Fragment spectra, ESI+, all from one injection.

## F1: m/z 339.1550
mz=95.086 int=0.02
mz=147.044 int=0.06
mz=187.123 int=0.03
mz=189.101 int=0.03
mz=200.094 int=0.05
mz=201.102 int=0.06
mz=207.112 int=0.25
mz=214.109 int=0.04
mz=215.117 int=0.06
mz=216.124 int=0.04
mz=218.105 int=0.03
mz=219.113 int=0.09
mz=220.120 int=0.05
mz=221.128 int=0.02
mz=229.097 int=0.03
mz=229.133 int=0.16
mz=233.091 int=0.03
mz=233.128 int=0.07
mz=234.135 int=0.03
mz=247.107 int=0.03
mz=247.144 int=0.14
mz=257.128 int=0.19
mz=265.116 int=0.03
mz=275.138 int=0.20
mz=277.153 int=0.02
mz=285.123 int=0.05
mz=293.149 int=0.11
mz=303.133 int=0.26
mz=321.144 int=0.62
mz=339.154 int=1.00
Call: Composition C16H23N2O6+; not identified further. Confidence 0.99. CE 27.5.
Fragment ions: m/z 339.154 precursor; m/z 321.144 C16H21N2O5+ (loss of H2O); m/z 303.133 C16H19N2O4+ (loss of 2 H2O); m/z 293.149 C15H21N2O4+ (loss of CH2O2); m/z 285.123 C16H17N2O3+ (loss of 3 H2O); m/z 275.138 C15H19N2O3+ (loss of CH2O2 + H2O); m/z 257.128 C15H17N2O2+ (loss of CH6O4); m/z 247.144 C14H19N2O2+ (loss of C2H4O4); m/z 233.128 C13H17N2O2+; m/z 229.133 C14H17N2O+; m/z 229.097 C13H13N2O2+; m/z 219.113 C12H15N2O2+; m/z 207.112 C11H15N2O2+; m/z 201.102 C12H13N2O+; m/z 187.123 C12H15N2+; m/z 147.044 C9H7O2+; m/z 95.086 C7H11+

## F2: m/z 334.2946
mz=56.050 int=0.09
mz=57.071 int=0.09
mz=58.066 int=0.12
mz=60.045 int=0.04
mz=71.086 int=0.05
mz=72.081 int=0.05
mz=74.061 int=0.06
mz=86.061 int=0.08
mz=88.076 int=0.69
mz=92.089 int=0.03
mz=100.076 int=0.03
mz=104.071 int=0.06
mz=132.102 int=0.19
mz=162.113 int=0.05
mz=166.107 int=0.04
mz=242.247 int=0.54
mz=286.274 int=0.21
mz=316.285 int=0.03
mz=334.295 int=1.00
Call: Composition C18H40NO4+; not identified further. Class: Organonitrogen compounds. Confidence 0.97. CE 27.5.
Fragment ions: m/z 334.295 precursor; m/z 316.285 C18H38NO3+ (loss of H2O); m/z 286.274 C17H36NO2+ (loss of CH4O2); m/z 242.247 C15H32NO+ (loss of C3H8O3); m/z 166.107 C6H16NO4+; m/z 162.113 C7H16NO3+; m/z 132.102 C6H14NO2+; m/z 104.071 C4H10NO2+; m/z 88.076 C4H10NO+; m/z 86.061 C4H8NO+; m/z 74.061 C3H8NO+; m/z 72.081 C4H10N+; m/z 71.086 C5H11+; m/z 60.045 C2H6NO+; m/z 58.066 C3H8N+; m/z 57.071 C4H9+; m/z 56.050 C3H6N+

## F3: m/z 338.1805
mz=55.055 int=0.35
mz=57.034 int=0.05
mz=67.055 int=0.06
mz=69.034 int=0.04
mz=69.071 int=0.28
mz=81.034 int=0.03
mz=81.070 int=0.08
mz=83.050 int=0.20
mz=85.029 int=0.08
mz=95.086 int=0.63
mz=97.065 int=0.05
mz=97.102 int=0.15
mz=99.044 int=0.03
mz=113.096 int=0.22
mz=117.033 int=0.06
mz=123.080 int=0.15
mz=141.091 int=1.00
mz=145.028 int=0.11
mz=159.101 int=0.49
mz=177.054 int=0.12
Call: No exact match. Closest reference: 2-Hydroxy-4-(2-hydroxyethyl)phenyl-beta-D-glucopyranoside, OCCc1ccc(OC2OC(CO)C(O)C(O)C2O)c(O)c1 ([M+NH4]+ 334.1496), shifted by +4.0313 (+H4). 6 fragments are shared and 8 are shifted. So [M+NH4]+ of C14H24O8. The formula is firmer than the structure. CE 27.5.
Fragment ions: m/z 159.101 C8H15O3+; m/z 141.091 C8H13O2+; m/z 123.080 C8H11O+; m/z 113.096 C7H13O+; m/z 95.086 C7H11+; m/z 85.029 C4H5O2+; m/z 81.070 C6H9+; m/z 81.034 C5H5O+; m/z 69.071 C5H9+; m/z 69.034 C4H5O+; m/z 67.055 C5H7+; m/z 57.034 C3H5O+; m/z 55.055 C4H7+

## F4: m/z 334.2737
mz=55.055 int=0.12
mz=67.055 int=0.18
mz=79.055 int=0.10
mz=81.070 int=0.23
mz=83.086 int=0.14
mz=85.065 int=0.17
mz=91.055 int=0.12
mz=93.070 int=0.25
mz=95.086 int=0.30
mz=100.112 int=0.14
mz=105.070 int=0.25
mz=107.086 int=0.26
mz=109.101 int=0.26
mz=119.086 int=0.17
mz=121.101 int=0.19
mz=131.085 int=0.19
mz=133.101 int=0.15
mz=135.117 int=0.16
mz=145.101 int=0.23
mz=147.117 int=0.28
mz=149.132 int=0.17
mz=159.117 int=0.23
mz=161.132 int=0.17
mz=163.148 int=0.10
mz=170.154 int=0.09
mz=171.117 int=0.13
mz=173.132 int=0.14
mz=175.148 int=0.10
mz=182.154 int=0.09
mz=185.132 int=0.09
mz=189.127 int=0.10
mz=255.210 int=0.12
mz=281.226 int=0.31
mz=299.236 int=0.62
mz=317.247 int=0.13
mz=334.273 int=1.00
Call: Composition C21H36NO2+; not identified further. Class: Steroids and steroid derivatives. Confidence 1.00. CE 27.5.
Fragment ions: m/z 334.273 precursor; m/z 317.247 C21H33O2+ (loss of NH3); m/z 299.236 C21H31O+ (loss of H2O + NH3); m/z 281.226 C21H29+ (loss of 2 H2O + NH3); m/z 189.127 C13H17O+; m/z 182.154 C11H20NO+; m/z 175.148 C13H19+; m/z 173.132 C13H17+; m/z 171.117 C13H15+; m/z 170.154 C10H20NO+; m/z 163.148 C12H19+; m/z 161.132 C12H17+; m/z 159.117 C12H15+; m/z 149.132 C11H17+; m/z 147.117 C11H15+; m/z 145.101 C11H13+; m/z 135.117 C10H15+; m/z 133.101 C10H13+; m/z 131.085 C10H11+; m/z 121.101 C9H13+; m/z 119.086 C9H11+; m/z 109.101 C8H13+; m/z 107.086 C8H11+; m/z 105.070 C8H9+; m/z 100.112 C6H14N+; m/z 95.086 C7H11+; m/z 93.070 C7H9+; m/z 91.055 C7H7+; m/z 85.065 C5H9O+; m/z 83.086 C6H11+; m/z 81.070 C6H9+; m/z 79.055 C6H7+; m/z 67.055 C5H7+; m/z 55.055 C4H7+
Possible structures (probability): 0.30 5beta-pregnan-3,20-dione, CC(=O)C1CCC2C3CCC4CC(=O)CCC4(C)C3CCC12C as [M+NH4]+; 0.06 CC(=O)C1CCC2C3CCC4CC(O)CCC4(C)C3CC(N)C12C as [M+H]+; 0.04 CC(=O)C1CCC2C3CCC4CC(O)CCC4(C)C3C(N)CC12C as [M+H]+; 0.60 none of these

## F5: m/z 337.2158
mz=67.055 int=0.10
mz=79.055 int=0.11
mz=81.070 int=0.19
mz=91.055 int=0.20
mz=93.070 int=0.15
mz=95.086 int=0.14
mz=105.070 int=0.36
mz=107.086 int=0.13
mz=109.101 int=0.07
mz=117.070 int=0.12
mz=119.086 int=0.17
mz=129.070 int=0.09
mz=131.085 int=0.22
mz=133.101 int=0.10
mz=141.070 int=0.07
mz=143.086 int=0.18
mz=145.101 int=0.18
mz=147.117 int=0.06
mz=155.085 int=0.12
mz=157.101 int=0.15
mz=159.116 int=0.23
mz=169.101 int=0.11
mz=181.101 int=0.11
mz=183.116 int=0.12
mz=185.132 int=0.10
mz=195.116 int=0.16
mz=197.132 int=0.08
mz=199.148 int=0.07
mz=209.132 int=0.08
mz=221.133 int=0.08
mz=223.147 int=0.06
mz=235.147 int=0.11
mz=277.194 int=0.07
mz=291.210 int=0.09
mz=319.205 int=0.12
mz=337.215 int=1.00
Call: Composition C23H29O2+; not identified further. Confidence 1.00. CE 27.5.
Fragment ions: m/z 337.215 precursor; m/z 319.205 C23H27O+ (loss of H2O); m/z 291.210 C22H27+ (loss of CH2O2); m/z 235.147 C18H19+; m/z 223.147 C17H19+; m/z 221.133 C17H17+; m/z 209.132 C16H17+; m/z 199.148 C15H19+; m/z 197.132 C15H17+; m/z 195.116 C15H15+; m/z 185.132 C14H17+; m/z 183.116 C14H15+; m/z 181.101 C14H13+; m/z 169.101 C13H13+; m/z 159.116 C12H15+; m/z 157.101 C12H13+; m/z 155.085 C12H11+; m/z 147.117 C11H15+; m/z 145.101 C11H13+; m/z 143.086 C11H11+; m/z 141.070 C11H9+; m/z 133.101 C10H13+; m/z 131.085 C10H11+; m/z 129.070 C10H9+; m/z 119.086 C9H11+; m/z 117.070 C9H9+; m/z 109.101 C8H13+; m/z 107.086 C8H11+; m/z 105.070 C8H9+; m/z 95.086 C7H11+; m/z 93.070 C7H9+; m/z 91.055 C7H7+; m/z 81.070 C6H9+; m/z 79.055 C6H7+; m/z 67.055 C5H7+

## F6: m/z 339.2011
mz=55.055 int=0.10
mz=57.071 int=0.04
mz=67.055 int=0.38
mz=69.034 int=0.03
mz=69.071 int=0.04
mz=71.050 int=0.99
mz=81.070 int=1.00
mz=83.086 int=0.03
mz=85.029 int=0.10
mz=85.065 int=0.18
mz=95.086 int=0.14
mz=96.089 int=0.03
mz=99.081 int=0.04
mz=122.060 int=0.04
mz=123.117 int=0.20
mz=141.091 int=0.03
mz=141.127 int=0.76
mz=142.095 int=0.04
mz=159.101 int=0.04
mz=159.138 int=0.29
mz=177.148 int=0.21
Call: Likely formula C15H30O8 ([M+H]+, ion C15H31O8+). Class: Fatty Acyls. Confidence 0.98. CE 27.5.
Fragment ions: m/z 177.148 C9H21O3+; m/z 159.138 C9H19O2+; m/z 141.127 C9H17O+; m/z 123.117 C9H15+; m/z 95.086 C7H11+; m/z 85.065 C5H9O+; m/z 85.029 C4H5O2+; m/z 81.070 C6H9+; m/z 71.050 C4H7O+; m/z 67.055 C5H7+; m/z 55.055 C4H7+

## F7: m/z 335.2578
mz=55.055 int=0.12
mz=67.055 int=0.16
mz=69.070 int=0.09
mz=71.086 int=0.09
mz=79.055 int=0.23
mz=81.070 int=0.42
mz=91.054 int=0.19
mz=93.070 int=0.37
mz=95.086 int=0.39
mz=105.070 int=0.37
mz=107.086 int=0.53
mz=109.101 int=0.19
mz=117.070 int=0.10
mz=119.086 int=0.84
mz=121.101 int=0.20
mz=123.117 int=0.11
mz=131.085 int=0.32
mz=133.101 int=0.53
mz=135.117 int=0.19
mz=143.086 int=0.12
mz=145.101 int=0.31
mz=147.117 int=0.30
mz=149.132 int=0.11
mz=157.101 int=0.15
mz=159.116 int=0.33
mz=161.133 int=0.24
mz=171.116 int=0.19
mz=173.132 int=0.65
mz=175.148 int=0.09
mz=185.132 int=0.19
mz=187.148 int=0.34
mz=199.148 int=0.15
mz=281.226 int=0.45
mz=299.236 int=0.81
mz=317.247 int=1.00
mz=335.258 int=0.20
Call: Likely formula C21H34O3 ([M+H]+, ion C21H35O3+). Class: Steroids and steroid derivatives. Confidence 0.78. CE 27.5.
Fragment ions: m/z 335.258 precursor; m/z 317.247 C21H33O2+ (loss of H2O); m/z 299.236 C21H31O+ (loss of 2 H2O); m/z 281.226 C21H29+ (loss of 3 H2O); m/z 187.148 C14H19+; m/z 175.148 C13H19+; m/z 173.132 C13H17+; m/z 171.116 C13H15+; m/z 161.133 C12H17+; m/z 159.116 C12H15+; m/z 157.101 C12H13+; m/z 149.132 C11H17+; m/z 147.117 C11H15+; m/z 145.101 C11H13+; m/z 143.086 C11H11+; m/z 135.117 C10H15+; m/z 133.101 C10H13+; m/z 131.085 C10H11+; m/z 123.117 C9H15+; m/z 121.101 C9H13+; m/z 119.086 C9H11+; m/z 117.070 C9H9+; m/z 109.101 C8H13+; m/z 107.086 C8H11+; m/z 105.070 C8H9+; m/z 95.086 C7H11+; m/z 93.070 C7H9+; m/z 91.054 C7H7+; m/z 81.070 C6H9+; m/z 79.055 C6H7+; m/z 71.086 C5H11+; m/z 69.070 C5H9+; m/z 67.055 C5H7+; m/z 55.055 C4H7+

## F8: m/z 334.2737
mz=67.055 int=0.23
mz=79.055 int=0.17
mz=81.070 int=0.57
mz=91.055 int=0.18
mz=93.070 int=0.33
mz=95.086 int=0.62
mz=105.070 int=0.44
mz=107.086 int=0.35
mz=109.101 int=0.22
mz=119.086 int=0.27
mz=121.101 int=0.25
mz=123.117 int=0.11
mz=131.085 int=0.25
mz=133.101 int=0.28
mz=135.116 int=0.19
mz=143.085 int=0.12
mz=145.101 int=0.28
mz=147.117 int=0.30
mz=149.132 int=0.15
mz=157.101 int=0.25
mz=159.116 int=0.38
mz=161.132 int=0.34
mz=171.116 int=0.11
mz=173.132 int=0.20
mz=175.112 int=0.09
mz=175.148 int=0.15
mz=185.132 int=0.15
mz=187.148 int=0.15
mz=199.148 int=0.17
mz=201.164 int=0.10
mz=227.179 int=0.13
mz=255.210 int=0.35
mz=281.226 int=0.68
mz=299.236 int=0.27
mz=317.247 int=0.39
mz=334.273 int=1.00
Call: Composition C21H36NO2+; not identified further. Confidence 1.00. CE 27.5.
Fragment ions: m/z 334.273 precursor; m/z 299.236 C21H31O+ (loss of H2O + NH3); m/z 281.226 C21H29+ (loss of 2 H2O + NH3); m/z 255.210 C19H27+ (loss of C2H9NO2); m/z 201.164 C15H21+; m/z 187.148 C14H19+; m/z 175.148 C13H19+; m/z 175.112 C12H15O+; m/z 173.132 C13H17+; m/z 171.116 C13H15+; m/z 161.132 C12H17+; m/z 159.116 C12H15+; m/z 157.101 C12H13+; m/z 149.132 C11H17+; m/z 147.117 C11H15+; m/z 145.101 C11H13+; m/z 143.085 C11H11+; m/z 135.116 C10H15+; m/z 133.101 C10H13+; m/z 131.085 C10H11+; m/z 123.117 C9H15+; m/z 121.101 C9H13+; m/z 119.086 C9H11+; m/z 109.101 C8H13+; m/z 107.086 C8H11+; m/z 105.070 C8H9+; m/z 95.086 C7H11+; m/z 93.070 C7H9+; m/z 91.055 C7H7+; m/z 81.070 C6H9+; m/z 79.055 C6H7+; m/z 67.055 C5H7+

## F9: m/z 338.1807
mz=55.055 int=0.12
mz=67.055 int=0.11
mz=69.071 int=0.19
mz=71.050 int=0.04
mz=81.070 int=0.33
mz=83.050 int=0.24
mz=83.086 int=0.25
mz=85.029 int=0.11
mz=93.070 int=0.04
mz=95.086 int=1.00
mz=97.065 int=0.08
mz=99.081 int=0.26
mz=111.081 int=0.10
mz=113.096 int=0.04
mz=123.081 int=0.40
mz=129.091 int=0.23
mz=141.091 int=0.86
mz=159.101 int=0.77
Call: Likely formula C14H24O8 ([M+NH4]+, ion C14H28NO8+). Confidence 0.98. CE 27.5.
Fragment ions: m/z 159.101 C8H15O3+; m/z 141.091 C8H13O2+; m/z 129.091 C7H13O2+; m/z 123.081 C8H11O+; m/z 113.096 C7H13O+; m/z 111.081 C7H11O+; m/z 99.081 C6H11O+; m/z 97.065 C6H9O+; m/z 95.086 C7H11+; m/z 85.029 C4H5O2+; m/z 83.086 C6H11+; m/z 83.050 C5H7O+; m/z 81.070 C6H9+; m/z 69.071 C5H9+; m/z 67.055 C5H7+; m/z 55.055 C4H7+

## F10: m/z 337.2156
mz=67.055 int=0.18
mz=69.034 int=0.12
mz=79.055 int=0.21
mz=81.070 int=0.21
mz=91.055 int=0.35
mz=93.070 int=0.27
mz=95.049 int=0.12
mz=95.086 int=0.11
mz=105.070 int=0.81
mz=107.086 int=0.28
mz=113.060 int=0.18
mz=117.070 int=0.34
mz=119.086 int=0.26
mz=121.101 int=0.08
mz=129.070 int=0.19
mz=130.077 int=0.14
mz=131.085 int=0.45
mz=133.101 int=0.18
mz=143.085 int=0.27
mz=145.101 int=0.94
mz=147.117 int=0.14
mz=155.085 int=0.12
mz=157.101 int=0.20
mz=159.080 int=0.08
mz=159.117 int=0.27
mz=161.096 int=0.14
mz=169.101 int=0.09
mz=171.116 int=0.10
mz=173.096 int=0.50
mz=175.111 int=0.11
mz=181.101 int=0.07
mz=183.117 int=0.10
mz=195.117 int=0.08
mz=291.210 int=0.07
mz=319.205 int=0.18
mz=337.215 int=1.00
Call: Composition C23H29O2+; not identified further. Confidence 1.00. CE 27.5.
Fragment ions: m/z 337.215 precursor; m/z 319.205 C23H27O+ (loss of H2O); m/z 291.210 C22H27+ (loss of CH2O2); m/z 195.117 C15H15+; m/z 183.117 C14H15+; m/z 181.101 C14H13+; m/z 175.111 C12H15O+; m/z 173.096 C12H13O+; m/z 171.116 C13H15+; m/z 169.101 C13H13+; m/z 161.096 C11H13O+; m/z 159.117 C12H15+; m/z 159.080 C11H11O+; m/z 157.101 C12H13+; m/z 155.085 C12H11+; m/z 147.117 C11H15+; m/z 145.101 C11H13+; m/z 143.085 C11H11+; m/z 133.101 C10H13+; m/z 131.085 C10H11+; m/z 130.077 C10H10+•; m/z 129.070 C10H9+; m/z 121.101 C9H13+; m/z 119.086 C9H11+; m/z 117.070 C9H9+; m/z 113.060 C6H9O2+; m/z 107.086 C8H11+; m/z 105.070 C8H9+; m/z 95.086 C7H11+; m/z 95.049 C6H7O+; m/z 93.070 C7H9+; m/z 91.055 C7H7+; m/z 81.070 C6H9+; m/z 79.055 C6H7+; m/z 69.034 C4H5O+; m/z 67.055 C5H7+

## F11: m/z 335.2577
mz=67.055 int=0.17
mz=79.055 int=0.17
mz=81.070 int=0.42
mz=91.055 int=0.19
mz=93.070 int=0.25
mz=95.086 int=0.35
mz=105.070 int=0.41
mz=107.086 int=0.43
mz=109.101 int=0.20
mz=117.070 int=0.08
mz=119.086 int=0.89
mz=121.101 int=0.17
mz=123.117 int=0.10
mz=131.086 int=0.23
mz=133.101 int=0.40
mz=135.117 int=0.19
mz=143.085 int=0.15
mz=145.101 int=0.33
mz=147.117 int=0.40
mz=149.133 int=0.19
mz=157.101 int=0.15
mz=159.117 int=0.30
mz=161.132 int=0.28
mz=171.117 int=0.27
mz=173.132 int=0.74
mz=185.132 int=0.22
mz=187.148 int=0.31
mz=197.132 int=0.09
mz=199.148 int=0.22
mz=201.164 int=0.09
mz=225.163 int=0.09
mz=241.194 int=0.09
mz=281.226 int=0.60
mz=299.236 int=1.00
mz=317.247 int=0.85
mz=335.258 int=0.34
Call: Likely formula C21H34O3 ([M+H]+, ion C21H35O3+). Class: Steroids and steroid derivatives. Confidence 0.78. CE 27.5.
Fragment ions: m/z 335.258 precursor; m/z 317.247 C21H33O2+ (loss of H2O); m/z 299.236 C21H31O+ (loss of 2 H2O); m/z 281.226 C21H29+ (loss of 3 H2O); m/z 201.164 C15H21+; m/z 187.148 C14H19+; m/z 173.132 C13H17+; m/z 171.117 C13H15+; m/z 161.132 C12H17+; m/z 159.117 C12H15+; m/z 157.101 C12H13+; m/z 149.133 C11H17+; m/z 147.117 C11H15+; m/z 145.101 C11H13+; m/z 143.085 C11H11+; m/z 135.117 C10H15+; m/z 133.101 C10H13+; m/z 131.086 C10H11+; m/z 123.117 C9H15+; m/z 121.101 C9H13+; m/z 119.086 C9H11+; m/z 117.070 C9H9+; m/z 109.101 C8H13+; m/z 107.086 C8H11+; m/z 105.070 C8H9+; m/z 95.086 C7H11+; m/z 93.070 C7H9+; m/z 91.055 C7H7+; m/z 81.070 C6H9+; m/z 79.055 C6H7+; m/z 67.055 C5H7+

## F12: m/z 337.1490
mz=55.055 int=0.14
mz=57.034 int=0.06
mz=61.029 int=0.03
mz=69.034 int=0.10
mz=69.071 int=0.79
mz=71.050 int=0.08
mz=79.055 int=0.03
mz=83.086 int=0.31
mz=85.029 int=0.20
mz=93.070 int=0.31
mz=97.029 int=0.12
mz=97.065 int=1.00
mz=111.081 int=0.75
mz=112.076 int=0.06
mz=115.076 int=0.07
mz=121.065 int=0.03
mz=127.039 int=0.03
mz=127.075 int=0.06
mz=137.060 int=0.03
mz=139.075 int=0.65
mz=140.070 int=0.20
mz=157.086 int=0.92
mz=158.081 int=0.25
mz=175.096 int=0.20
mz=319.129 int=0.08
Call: Composition C14H25O9+; not identified further. Confidence 0.99. CE 27.5.
Fragment ions: m/z 175.096 C8H15O4+; m/z 157.086 C8H13O3+; m/z 139.075 C8H11O2+; m/z 127.075 C7H11O2+; m/z 115.076 C6H11O2+; m/z 111.081 C7H11O+; m/z 97.065 C6H9O+; m/z 97.029 C5H5O2+; m/z 93.070 C7H9+; m/z 85.029 C4H5O2+; m/z 83.086 C6H11+; m/z 71.050 C4H7O+; m/z 69.071 C5H9+; m/z 69.034 C4H5O+; m/z 57.034 C3H5O+; m/z 55.055 C4H7+

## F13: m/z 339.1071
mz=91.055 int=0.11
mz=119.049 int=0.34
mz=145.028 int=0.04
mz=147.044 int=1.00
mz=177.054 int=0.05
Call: Composition C16H19O8+; not identified further. Confidence 1.00. CE 27.5.
Fragment ions: m/z 177.054 C10H9O3+; m/z 147.044 C9H7O2+; m/z 145.028 C9H5O2+; m/z 119.049 C8H7O+; m/z 91.055 C7H7+

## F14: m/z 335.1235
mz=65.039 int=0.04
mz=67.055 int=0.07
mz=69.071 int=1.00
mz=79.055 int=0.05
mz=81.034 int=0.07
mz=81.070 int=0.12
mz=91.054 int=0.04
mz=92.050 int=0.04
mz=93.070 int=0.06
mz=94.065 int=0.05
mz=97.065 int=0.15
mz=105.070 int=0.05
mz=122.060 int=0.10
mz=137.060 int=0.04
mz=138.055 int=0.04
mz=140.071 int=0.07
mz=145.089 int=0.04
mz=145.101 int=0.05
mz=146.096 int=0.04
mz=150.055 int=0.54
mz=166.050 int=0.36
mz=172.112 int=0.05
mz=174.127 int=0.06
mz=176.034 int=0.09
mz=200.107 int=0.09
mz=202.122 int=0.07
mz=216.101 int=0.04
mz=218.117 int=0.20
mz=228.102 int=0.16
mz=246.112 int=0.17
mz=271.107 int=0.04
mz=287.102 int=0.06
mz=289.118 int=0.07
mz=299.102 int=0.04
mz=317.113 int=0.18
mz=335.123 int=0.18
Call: Composition C16H19N2O6+; not identified further. Confidence 0.95. CE 27.5.
Fragment ions: m/z 335.123 precursor; m/z 317.113 C16H17N2O5+ (loss of H2O); m/z 289.118 C15H17N2O4+ (loss of CH2O2); m/z 287.102 C15H15N2O4+ (loss of CH4O2); m/z 246.112 C14H16NO3+ (loss of C2H3NO3); m/z 228.102 C14H14NO2+; m/z 218.117 C13H16NO2+; m/z 216.101 C13H14NO2+; m/z 202.122 C13H16NO+; m/z 200.107 C13H14NO+; m/z 176.034 C9H6NO3+; m/z 174.127 C12H16N+; m/z 172.112 C12H14N+; m/z 166.050 C8H8NO3+; m/z 150.055 C8H8NO2+; m/z 145.101 C11H13+; m/z 140.071 C7H10NO2+; m/z 138.055 C7H8NO2+; m/z 122.060 C7H8NO+; m/z 105.070 C8H9+; m/z 97.065 C6H9O+; m/z 94.065 C6H8N+; m/z 93.070 C7H9+; m/z 92.050 C6H6N+; m/z 91.054 C7H7+; m/z 81.070 C6H9+; m/z 81.034 C5H5O+; m/z 79.055 C6H7+; m/z 69.071 C5H9+; m/z 67.055 C5H7+; m/z 65.039 C5H5+

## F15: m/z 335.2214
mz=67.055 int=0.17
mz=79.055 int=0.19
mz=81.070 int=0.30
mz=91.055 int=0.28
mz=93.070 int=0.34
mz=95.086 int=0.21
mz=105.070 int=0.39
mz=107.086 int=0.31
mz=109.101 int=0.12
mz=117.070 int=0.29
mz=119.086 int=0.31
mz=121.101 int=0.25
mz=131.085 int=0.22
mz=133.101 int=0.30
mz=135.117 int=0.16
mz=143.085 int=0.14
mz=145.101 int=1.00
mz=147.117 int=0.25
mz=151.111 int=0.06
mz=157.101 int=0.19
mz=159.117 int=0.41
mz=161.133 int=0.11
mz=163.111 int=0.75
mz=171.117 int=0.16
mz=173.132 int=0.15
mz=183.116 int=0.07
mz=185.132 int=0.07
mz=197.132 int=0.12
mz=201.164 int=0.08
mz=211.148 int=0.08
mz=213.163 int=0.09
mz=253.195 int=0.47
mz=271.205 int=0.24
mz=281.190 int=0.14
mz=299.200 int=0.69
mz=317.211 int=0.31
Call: Composition C20H31O4+; not identified further. Confidence 1.00. CE 27.5.
Fragment ions: m/z 317.211 C20H29O3+ (loss of H2O); m/z 299.200 C20H27O2+ (loss of 2 H2O); m/z 281.190 C20H25O+ (loss of 3 H2O); m/z 253.195 C19H25+ (loss of CH6O4); m/z 213.163 C16H21+; m/z 201.164 C15H21+; m/z 185.132 C14H17+; m/z 183.116 C14H15+; m/z 173.132 C13H17+; m/z 171.117 C13H15+; m/z 163.111 C11H15O+; m/z 161.133 C12H17+; m/z 159.117 C12H15+; m/z 157.101 C12H13+; m/z 151.111 C10H15O+; m/z 147.117 C11H15+; m/z 145.101 C11H13+; m/z 143.085 C11H11+; m/z 135.117 C10H15+; m/z 133.101 C10H13+; m/z 131.085 C10H11+; m/z 121.101 C9H13+; m/z 119.086 C9H11+; m/z 117.070 C9H9+; m/z 109.101 C8H13+; m/z 107.086 C8H11+; m/z 105.070 C8H9+; m/z 95.086 C7H11+; m/z 93.070 C7H9+; m/z 91.055 C7H7+; m/z 81.070 C6H9+; m/z 79.055 C6H7+; m/z 67.055 C5H7+

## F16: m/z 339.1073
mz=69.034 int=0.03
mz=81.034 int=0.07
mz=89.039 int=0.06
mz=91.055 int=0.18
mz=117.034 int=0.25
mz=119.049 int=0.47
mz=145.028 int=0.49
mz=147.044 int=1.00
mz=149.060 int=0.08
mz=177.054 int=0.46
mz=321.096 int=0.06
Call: Composition C16H19O8+; not identified further. Confidence 1.00. CE 27.5.
Fragment ions: m/z 321.096 C16H17O7+ (loss of H2O); m/z 177.054 C10H9O3+; m/z 149.060 C9H9O2+; m/z 147.044 C9H7O2+; m/z 145.028 C9H5O2+; m/z 119.049 C8H7O+; m/z 117.034 C8H5O+; m/z 91.055 C7H7+; m/z 89.039 C7H5+; m/z 81.034 C5H5O+

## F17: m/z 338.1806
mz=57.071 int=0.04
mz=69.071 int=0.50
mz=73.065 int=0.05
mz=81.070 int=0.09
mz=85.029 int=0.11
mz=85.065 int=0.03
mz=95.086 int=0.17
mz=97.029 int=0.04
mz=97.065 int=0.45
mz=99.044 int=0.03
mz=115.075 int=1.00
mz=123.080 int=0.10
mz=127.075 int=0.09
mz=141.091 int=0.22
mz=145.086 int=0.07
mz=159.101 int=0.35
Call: Likely formula C14H24O8 ([M+NH4]+, ion C14H28NO8+). Confidence 0.96. CE 27.5.
Fragment ions: m/z 159.101 C8H15O3+; m/z 145.086 C7H13O3+; m/z 141.091 C8H13O2+; m/z 127.075 C7H11O2+; m/z 123.080 C8H11O+; m/z 115.075 C6H11O2+; m/z 97.065 C6H9O+; m/z 97.029 C5H5O2+; m/z 95.086 C7H11+; m/z 85.029 C4H5O2+; m/z 81.070 C6H9+; m/z 73.065 C4H9O+; m/z 69.071 C5H9+; m/z 57.071 C4H9+

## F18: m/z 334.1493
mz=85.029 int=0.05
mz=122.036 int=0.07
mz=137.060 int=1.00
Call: Composition C14H24NO8+; not identified further. Class: Organooxygen compounds. Confidence 1.00. CE 27.5.
Fragment ions: m/z 137.060 C8H9O2+; m/z 85.029 C4H5O2+

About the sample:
Organism listed for the study: Crataegus pinnatifida
MS platform: Q Exactive
Data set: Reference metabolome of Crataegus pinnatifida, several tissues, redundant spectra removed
